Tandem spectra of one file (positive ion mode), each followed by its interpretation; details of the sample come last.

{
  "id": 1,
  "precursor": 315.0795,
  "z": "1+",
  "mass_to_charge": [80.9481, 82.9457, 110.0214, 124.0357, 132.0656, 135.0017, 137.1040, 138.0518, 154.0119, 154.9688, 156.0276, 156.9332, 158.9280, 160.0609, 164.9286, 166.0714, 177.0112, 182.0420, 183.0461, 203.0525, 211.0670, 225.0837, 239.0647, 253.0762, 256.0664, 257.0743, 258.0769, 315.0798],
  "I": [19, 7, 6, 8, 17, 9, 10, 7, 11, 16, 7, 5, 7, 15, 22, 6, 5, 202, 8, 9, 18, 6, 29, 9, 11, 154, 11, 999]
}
Peaks explained: 257.0743 C8H14N2NaO6+, 182.0420 C6H9NNaO4+. Tentative: EDTA (C10H16N2O8, [M+Na]+), O=C(O)CN(CCN(CC(=O)O)CC(=O)O)CC(=O)O, or a close isomer. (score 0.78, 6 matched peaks). Retention 16 s.

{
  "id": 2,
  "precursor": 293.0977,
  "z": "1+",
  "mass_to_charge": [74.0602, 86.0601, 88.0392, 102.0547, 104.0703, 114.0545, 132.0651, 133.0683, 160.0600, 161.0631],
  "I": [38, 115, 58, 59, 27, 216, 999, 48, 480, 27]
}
Peaks explained: 160.0600 C6H10NO4+, 132.0651 C5H10NO3+. [M+H]+ of EDTA (C10H16N2O8); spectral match. O=C(O)CN(CCN(CC(=O)O)CC(=O)O)CC(=O)O. Compound class: Carboxylic acids and derivatives. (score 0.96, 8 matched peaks). Retention 17 s.

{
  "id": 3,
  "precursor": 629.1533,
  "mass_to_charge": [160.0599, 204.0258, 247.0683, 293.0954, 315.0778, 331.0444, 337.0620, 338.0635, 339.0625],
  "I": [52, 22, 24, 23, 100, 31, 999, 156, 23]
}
Unassigned. Retention 19 s.

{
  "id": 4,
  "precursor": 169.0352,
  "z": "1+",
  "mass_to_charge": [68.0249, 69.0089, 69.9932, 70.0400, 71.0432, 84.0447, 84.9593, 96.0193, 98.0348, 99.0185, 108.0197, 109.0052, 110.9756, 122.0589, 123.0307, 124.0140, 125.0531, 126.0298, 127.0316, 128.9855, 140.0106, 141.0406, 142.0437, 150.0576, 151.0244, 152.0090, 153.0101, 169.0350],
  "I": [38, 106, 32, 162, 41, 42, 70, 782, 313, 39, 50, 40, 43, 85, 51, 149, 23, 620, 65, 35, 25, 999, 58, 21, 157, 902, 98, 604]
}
Neutral formula C5H4N4O3 ([M+H]+); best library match Uric acid, SMILES O=c1[nH]c(=O)c2[nH]c(=O)[nH]c2[nH]1. Belongs to Organoheterocyclic compounds > Imidazopyrimidines. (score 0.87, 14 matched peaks). Retention 20 s.

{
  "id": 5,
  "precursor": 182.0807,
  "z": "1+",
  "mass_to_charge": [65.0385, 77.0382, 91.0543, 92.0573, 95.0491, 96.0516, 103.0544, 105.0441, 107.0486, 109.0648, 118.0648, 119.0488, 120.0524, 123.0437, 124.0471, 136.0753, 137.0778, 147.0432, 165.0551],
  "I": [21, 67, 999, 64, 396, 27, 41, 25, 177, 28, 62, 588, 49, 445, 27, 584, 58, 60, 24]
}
[M+H]+, C9H11NO3, NC(Cc1ccc(O)cc1)C(=O)O, Tyrosine [level 2]. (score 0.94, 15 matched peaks). Retention 21 s.

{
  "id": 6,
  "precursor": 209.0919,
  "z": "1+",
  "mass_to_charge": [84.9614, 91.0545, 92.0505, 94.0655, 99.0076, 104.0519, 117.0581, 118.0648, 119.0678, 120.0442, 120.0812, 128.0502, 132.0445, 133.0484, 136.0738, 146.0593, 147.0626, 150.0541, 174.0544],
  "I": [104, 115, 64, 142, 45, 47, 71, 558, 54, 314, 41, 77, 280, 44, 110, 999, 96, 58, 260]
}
C10H12N2O3, seen as [M+H]+. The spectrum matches Kynurenine, C(=O)(O)C(N)CC(=O)c1ccccc1N (MSI level 2). Compound class: Organic oxygen compounds > Organooxygen compounds. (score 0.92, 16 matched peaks). Retention 32 s.

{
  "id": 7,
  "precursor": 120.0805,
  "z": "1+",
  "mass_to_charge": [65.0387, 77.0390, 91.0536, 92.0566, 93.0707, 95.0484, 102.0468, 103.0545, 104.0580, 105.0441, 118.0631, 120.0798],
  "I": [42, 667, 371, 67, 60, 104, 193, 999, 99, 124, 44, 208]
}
Ion formula C8H10N+; adduct and structure open. Retention 33 s.

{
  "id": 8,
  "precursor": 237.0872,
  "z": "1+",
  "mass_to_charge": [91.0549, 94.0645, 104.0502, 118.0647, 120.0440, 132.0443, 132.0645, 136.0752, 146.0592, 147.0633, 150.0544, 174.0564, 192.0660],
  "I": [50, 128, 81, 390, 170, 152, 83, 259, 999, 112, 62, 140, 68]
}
[M+H]+ of C11H12N2O4. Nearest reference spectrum Formylkynurenine, NC(CC(=O)c1ccccc1NC=O)C(=O)O; the fit is partial, so an isomer is as likely. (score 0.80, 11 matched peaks). Retention 35 s.

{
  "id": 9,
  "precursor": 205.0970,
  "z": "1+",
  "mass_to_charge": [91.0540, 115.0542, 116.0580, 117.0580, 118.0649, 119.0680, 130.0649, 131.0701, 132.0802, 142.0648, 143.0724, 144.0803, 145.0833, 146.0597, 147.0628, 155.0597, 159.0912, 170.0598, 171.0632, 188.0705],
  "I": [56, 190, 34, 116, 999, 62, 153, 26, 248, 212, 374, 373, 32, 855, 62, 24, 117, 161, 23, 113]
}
C11H12N2O2, seen as [M+H]+. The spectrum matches Tryptophan, NC(Cc1c[nH]c2ccccc12)C(=O)O (MSI level 2). Belongs to Organoheterocyclic compounds / Indoles and derivatives. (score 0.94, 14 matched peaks). Retention 61 s.

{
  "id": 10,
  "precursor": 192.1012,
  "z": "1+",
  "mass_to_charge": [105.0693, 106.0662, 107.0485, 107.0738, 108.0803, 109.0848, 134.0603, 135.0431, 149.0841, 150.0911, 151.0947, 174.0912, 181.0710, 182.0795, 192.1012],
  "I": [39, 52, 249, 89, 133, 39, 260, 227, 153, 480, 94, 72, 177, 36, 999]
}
Main product ions: 174.0912 C11H12NO+, 150.0911 C9H12NO+, 135.0431 C8H7O2+, 134.0603 C8H8NO+, 108.0803 C7H10N+, 107.0485 C7H7O+. Ion formula C11H14NO2+; adduct and structure open. Likely class: Pyridines and derivatives. Retention 177 s.

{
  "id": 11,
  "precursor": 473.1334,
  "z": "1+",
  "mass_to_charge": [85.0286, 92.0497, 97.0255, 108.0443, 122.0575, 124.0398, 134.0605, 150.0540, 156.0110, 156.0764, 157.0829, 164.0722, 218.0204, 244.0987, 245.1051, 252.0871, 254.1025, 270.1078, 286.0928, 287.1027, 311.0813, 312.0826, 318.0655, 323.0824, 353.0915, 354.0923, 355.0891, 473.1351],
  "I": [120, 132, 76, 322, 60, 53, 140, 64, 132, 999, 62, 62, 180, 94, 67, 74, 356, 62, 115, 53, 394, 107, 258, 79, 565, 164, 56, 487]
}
Assigned ions: 353.0915 C14H17N4O5S+, 156.0764 C6H10N3O2+. Likely formula C18H24N4O9S ([M+H]+, ion C18H25N4O9S+). Likely class: Benzene and substituted derivatives. Retention 225 s.
Ranked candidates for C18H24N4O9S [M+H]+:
- 0.18 COc1cc(NS(=O)(=O)c2ccc(NC3OC(CO)C(O)C(O)C3O)cc2)nc(OC)n1 (in silico)
- 0.82 other

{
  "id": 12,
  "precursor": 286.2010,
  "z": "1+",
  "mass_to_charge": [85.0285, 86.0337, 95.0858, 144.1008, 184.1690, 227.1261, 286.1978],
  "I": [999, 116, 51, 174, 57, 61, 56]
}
Lipid: CAR 8:1 (C15H27NO4, [M+H]+). Double-bond position and branching are not determined. Retention 254 s.

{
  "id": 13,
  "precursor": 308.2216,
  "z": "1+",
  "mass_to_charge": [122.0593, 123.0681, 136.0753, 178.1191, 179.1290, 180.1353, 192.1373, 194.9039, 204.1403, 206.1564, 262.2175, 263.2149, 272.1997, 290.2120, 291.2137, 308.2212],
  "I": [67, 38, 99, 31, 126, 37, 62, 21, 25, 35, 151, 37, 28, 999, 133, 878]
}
Assigned ions: 290.2120 C18H28NO2+, 192.1373 C12H18NO+, 136.0753 C8H10NO+, 122.0593 C7H8NO+. Likely formula C18H29NO3 ([M+H]+, ion C18H30NO3+). Retention 285 s.

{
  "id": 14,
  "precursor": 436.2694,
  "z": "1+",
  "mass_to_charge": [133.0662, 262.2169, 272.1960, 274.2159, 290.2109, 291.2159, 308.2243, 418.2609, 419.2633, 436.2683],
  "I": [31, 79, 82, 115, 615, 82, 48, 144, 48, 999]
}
Main product ions: 290.2109 C18H28NO2+, 274.2159 C18H28NO+. Ion formula C24H38NO6+; adduct and structure open. Retention 292 s.

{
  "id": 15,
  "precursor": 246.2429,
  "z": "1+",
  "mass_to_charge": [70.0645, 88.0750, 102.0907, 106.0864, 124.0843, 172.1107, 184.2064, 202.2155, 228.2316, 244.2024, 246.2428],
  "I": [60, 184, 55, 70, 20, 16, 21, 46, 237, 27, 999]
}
Assigned ions: 228.2316 C14H30NO+, 202.2155 C12H28NO+. Ion formula C14H32NO2+; adduct and structure open. Retention 305 s.

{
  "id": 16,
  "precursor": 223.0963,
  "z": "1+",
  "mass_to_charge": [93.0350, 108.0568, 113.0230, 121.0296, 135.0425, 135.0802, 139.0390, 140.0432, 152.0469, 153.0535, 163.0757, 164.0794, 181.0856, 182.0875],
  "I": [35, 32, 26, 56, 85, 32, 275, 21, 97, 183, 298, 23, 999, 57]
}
Main product ions: 181.0856 C10H13O3+, 163.0757 C10H11O2+, 153.0535 C8H9O3+, 139.0390 C7H7O3+. Ion formula C12H15O4+; adduct and structure open. Likely class: Fatty Acyls. Retention 313 s.
Ranked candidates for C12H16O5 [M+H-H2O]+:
- 0.30 CMPF, CCCc1oc(CCC(=O)O)c(C(=O)O)c1C
- 0.70 other

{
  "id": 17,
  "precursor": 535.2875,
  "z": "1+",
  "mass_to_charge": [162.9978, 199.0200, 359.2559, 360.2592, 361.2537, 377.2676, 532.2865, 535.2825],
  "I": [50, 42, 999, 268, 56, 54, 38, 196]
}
Likely formula C27H44O9 ([M+Na]+, ion C27H44NaO9+). Likely class: Steroids and steroid derivatives. Retention 316 s.
Ranked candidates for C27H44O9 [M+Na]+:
- 0.09 Pregnanetriol 3a-O-b-glucuronide, CC(O)C1(O)CCC2C3CCC4CC(OC5OC(C(=O)O)C(O)C(O)C5O)CCC4(C)C3CCC21C
- 0.04 CC(O)C1CCC2C3CC(O)C4CC(OC5OC(C(=O)O)C(O)C(O)C5O)CCC4(C)C3CCC12C
- 0.87 other

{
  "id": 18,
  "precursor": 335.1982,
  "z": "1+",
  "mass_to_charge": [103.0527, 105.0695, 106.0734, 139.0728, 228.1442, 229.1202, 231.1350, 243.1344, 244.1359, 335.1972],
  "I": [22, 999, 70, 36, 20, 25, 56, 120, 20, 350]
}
Main product ions: 243.1344 C12H15N6+, 231.1350 C11H15N6+, 105.0695 C8H9+. Likely formula C19H22N6 ([M+H]+, ion C19H23N6+). Retention 326 s.
Ranked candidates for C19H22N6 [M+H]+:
- 0.05 2-N,4-N-bis(2-phenylethyl)-1,3,5-triazine-2,4,6-triamine, Nc1nc(NCCc2ccccc2)nc(NCCc2ccccc2)n1
- 0.05 Cc1ccccc1CNc1nc(N)nc(NCc2ccccc2C)n1 (in silico)
- 0.03 Cc1ccc(CNc2nc(N)nc(NCc3ccc(C)cc3)n2)cc1 (in silico)
- 0.87 other

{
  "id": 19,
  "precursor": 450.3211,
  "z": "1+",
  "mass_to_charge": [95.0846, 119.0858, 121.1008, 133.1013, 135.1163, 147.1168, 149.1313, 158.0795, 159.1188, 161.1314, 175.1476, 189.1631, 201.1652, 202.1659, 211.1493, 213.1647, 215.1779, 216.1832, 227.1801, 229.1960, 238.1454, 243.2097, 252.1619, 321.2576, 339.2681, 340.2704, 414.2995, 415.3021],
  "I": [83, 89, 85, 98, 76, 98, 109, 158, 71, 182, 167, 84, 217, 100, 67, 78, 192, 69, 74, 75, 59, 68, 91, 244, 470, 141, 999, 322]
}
Fragments: 414.2995 C26H40NO3+, 339.2681 C24H35O+, 321.2576 C24H33+, 215.1779 C16H23+, 175.1476 C13H19+, 161.1314 C12H17+. Glycoursodeoxycholic acid, CC(CCC(=O)NCC(=O)O)C1CCC2C3C(O)CC4CC(O)CCC4(C)C3CCC12C or a close isomer (C26H43NO5, [M+H]+). Likely class: Steroids and steroid derivatives. Retention 349 s.
Ranked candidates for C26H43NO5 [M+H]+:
- 0.30 glycodeoxycholic acid, CC(CCC(=O)NCC(=O)O)C1CCC2C3CCC4CC(O)CCC4(C)C3CC(O)C12C
- 0.11 Glycoursodeoxycholic acid, CC(CCC(=O)NCC(=O)O)C1CCC2C3C(O)CC4CC(O)CCC4(C)C3CCC12C
- 0.59 other

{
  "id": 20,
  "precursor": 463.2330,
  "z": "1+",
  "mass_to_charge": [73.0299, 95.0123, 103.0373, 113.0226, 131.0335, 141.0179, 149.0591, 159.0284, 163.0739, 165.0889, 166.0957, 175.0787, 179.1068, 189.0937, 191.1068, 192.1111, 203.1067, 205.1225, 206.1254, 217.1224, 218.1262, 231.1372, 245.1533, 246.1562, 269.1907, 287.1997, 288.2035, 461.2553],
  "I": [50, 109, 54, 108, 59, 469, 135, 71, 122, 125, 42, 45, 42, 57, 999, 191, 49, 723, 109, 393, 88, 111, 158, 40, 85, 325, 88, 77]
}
Ion formula C25H35O8+; adduct and structure open. Retention 359 s.

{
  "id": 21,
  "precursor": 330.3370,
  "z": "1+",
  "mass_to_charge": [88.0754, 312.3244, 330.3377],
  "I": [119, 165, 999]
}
Ion formula C20H44NO2+; adduct and structure open. Retention 426 s.

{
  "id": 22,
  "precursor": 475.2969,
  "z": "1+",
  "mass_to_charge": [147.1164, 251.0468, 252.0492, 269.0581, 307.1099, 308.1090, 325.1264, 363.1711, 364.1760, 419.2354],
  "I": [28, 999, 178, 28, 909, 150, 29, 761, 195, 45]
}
Likely formula C28H43O4P ([M+H]+, ion C28H44O4P+). Likely class: Organic phosphoric acids and derivatives. Retention 506 s.
Ranked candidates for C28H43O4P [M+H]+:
- 0.30 bis(2,4-ditert-butylphenyl) hydrogen phosphate, CC(C)(C)c1ccc(OP(=O)(O)Oc2ccc(C(C)(C)C)cc2C(C)(C)C)c(C(C)(C)C)c1
- 0.07 bis(2,6-ditert-butylphenyl) hydrogen phosphate, CC(C)(C)c1cccc(C(C)(C)C)c1OP(=O)(O)Oc1c(C(C)(C)C)cccc1C(C)(C)C
- 0.04 CC(C)(C)CC(C)(C)c1ccc(OP(=O)(O)Oc2ccc(C(C)(C)CC(C)(C)C)cc2)cc1
- 0.03 bis(3,5-ditert-butylphenyl) hydrogen phosphate, CC(C)(C)c1cc(OP(=O)(O)Oc2cc(C(C)(C)C)cc(C(C)(C)C)c2)cc(C(C)(C)C)c1
- 0.56 other

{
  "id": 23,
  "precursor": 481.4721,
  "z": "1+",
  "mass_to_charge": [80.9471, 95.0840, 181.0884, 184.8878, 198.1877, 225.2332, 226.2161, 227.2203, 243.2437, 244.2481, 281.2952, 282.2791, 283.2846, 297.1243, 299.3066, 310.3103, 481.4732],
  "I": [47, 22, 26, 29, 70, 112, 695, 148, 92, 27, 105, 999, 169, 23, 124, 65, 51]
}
Fragments: 282.2791 C18H36NO+, 281.2952 C18H37N2+, 226.2161 C14H28NO+. Likely formula C30H60N2O2 ([M+H]+, ion C30H61N2O2+). Retention 632 s.
Ranked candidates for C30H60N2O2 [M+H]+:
- 0.18 CCCCCCCCCCCCCCCC(=O)NCCNC(=O)CCCCCCCCCCC (in silico)
- 0.82 other

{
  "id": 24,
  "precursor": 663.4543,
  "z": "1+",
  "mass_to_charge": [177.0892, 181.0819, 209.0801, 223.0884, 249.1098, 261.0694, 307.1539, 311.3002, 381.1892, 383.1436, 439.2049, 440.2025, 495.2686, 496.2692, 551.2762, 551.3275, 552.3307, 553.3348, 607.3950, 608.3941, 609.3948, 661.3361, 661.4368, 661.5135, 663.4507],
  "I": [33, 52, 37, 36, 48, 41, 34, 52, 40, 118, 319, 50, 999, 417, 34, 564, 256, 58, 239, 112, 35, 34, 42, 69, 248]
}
C42H63O4P, seen as [M+H]+. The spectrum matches Tris(2,4-di-tert-butylphenyl)phosphate, c1(C(C)(C)C)ccc(OP(=O)(Oc2ccc(C(C)(C)C)cc2C(C)(C)C)Oc2ccc(C(C)(C)C)cc2C(C)(C)C)c(C(C)(C)C)c1 (MSI level 2). Class: Organic acids and derivatives > Organic phosphoric acids and derivatives. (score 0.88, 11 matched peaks). Retention 716 s.

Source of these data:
Source: Homo sapiens
Instrument: maXis
Preparation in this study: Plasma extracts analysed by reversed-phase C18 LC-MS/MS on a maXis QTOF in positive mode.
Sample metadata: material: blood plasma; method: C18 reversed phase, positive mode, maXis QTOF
Project: ONR - Human-Plasma - QTOF
